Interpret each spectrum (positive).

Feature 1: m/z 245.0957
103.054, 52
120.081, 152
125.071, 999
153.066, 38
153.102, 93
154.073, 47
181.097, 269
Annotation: Likely formula C10H16N2O3S ([M+H]+, ion C10H17N2O3S+). Confidence 0.99. Elutes at 197 s.
Assigned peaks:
  103.054 C8H7+
  120.081 C8H10N+
  125.071 C6H9N2O+
  153.102 C8H13N2O+ (C2H4O2S lost)
  181.097 C9H13N2O2+ (CH4OS lost)
Chance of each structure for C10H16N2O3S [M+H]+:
  Cyclo(L-Pro-OMet), C[S+]([O-])CCC1NC(=O)C2CCCN2C1=O 0.27
  none of these 0.73

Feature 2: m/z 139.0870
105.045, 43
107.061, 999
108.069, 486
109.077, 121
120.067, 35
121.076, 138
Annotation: Ion formula C7H11N2O+; adduct and structure open. Confidence 0.99. Elutes at 260 s.
Assigned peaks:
  105.045 C6H5N2+ (CH6O lost)
  107.061 C6H7N2+ (CH4O lost)
  108.069 C6H8N2+•
  109.077 C6H9N2+ (CH2O lost)
  121.076 C7H9N2+ (H2O lost)

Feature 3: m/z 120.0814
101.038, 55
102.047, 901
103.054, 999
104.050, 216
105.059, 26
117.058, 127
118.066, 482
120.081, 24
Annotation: Ion formula C8H10N+; adduct and structure open. Confidence 1.00. Elutes at 214 s.
Assigned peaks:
  102.047 C8H6+•
  103.054 C8H7+ (NH3 lost)
  120.081 precursor

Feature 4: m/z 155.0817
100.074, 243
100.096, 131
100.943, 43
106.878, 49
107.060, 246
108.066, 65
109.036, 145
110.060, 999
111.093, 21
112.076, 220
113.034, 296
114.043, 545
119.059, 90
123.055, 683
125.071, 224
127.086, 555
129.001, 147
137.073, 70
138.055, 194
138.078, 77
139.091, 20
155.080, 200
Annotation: Likely formula C7H10N2O2 ([M+H]+, ion C7H11N2O2+). Confidence 0.91. Elutes at 129 s.
Assigned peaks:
  107.060 C6H7N2+ (CH4O2 lost)
  110.060 C6H8NO+ (CH3NO lost)
  112.076 C6H10NO+ (HNCO lost)
  113.034 C4H5N2O2+ (C3H6 lost)
  123.055 C6H7N2O+ (CH4O lost)
  125.071 C6H9N2O+ (CH2O lost)
  127.086 C6H11N2O+ (CO lost)
  138.055 C7H8NO2+ (NH3 lost)
  155.080 precursor
Chance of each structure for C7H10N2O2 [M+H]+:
  5-methyl-5-prop-2-enylimidazolidine-2,4-dione, C=CCC1(C)NC(=O)NC1=O 0.24
  3-prop-2-enylpiperazine-2,5-dione, C=CCC1NC(=O)CNC1=O 0.22
  none of these 0.54

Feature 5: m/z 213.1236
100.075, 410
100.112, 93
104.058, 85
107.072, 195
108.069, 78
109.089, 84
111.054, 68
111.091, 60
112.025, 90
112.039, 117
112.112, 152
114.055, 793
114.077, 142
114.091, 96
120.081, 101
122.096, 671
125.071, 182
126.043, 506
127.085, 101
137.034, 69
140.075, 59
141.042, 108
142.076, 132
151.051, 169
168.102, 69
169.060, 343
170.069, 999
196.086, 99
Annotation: Likely formula C10H16N2O3 ([M+H]+, ion C10H17N2O3+). Class: Carboxylic acids and derivatives. Confidence 0.95. Elutes at 282 s.
Assigned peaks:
  100.075 C5H10NO+
  100.112 C6H14N+
  111.091 C6H11N2+
  112.039 C5H6NO2+
  112.112 C7H14N+
  114.055 C5H8NO2+ (C5H9NO lost)
  114.091 C6H12NO+ (C4H5NO2 lost)
  120.081 C8H10N+ (C2H7NO3 lost)
  122.096 C8H12N+ (C2H5NO3 lost)
  125.071 C6H9N2O+ (C4H8O2 lost)
  126.043 C5H6N2O2+•
  141.042 C6H7NO3+•
  168.102 C9H14NO2+ (CH3NO lost)
  169.060 C7H9N2O3+ (C3H8 lost)
  170.069 C7H10N2O3+•

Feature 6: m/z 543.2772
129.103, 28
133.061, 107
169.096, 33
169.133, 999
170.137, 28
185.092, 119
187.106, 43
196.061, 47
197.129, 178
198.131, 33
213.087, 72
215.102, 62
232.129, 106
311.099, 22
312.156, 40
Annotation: Likely formula C23H38N6O9 ([M+H]+, ion C23H39N6O9+). Class: Polypeptides. Confidence 0.95. Elutes at 297 s.
Assigned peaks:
  133.061 C4H9N2O3+
  169.133 C9H17N2O+
  185.092 C8H13N2O3+
  197.129 C10H17N2O2+
  213.087 C9H13N2O4+
  215.102 C9H15N2O4+
  232.129 C9H18N3O4+
  312.156 C14H22N3O5+
Chance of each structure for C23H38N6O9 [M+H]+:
  CC(C)C(N)C(=O)NC(CC(=O)O)C(=O)N1CCCC1C(=O)NC(C(=O)NC(CC(N)=O)C(=O)O)C(C)C (in silico) 0.10
  none of these 0.90

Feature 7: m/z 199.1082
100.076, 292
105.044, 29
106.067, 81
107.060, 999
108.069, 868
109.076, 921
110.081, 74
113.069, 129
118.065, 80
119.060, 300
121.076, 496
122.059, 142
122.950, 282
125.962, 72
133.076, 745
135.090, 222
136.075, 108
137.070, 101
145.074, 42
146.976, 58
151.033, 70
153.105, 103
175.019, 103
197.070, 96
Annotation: Likely formula C9H14N2O3 ([M+H]+, ion C9H15N2O3+). Class: Diazines. Confidence 0.92. Elutes at 163 s.
Assigned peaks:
  100.076 C5H10NO+ (C4H5NO2 lost)
  107.060 C6H7N2+ (C3H8O3 lost)
  108.069 C6H8N2+•
  109.076 C6H9N2+ (C3H6O3 lost)
  118.065 C8H8N+ (CH7NO3 lost)
  119.060 C7H7N2+ (C2H8O3 lost)
  121.076 C7H9N2+ (C2H6O3 lost)
  122.059 C7H8NO+ (C2H7NO2 lost)
  133.076 C8H9N2+ (CH6O3 lost)
  137.070 C7H9N2O+ (C2H6O2 lost)
Chance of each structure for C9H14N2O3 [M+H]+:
  2-Methyl-3-(2',3',4'-trihydroxybutyl)pyrazine, Cc1nccnc1CC(O)C(O)CO 0.45
  none of these 0.55

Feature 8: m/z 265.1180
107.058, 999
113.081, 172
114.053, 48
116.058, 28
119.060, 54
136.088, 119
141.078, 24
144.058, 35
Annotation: Unknown. Elutes at 202 s.

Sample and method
Source given for the study: Environmental
Instrument: Agilent 6545 LC/Q-TOF
Medium: GAM medium
Treatment: MycophenolateMofetil
Data set: Drug metabolism by the human gut microbiome
Accession: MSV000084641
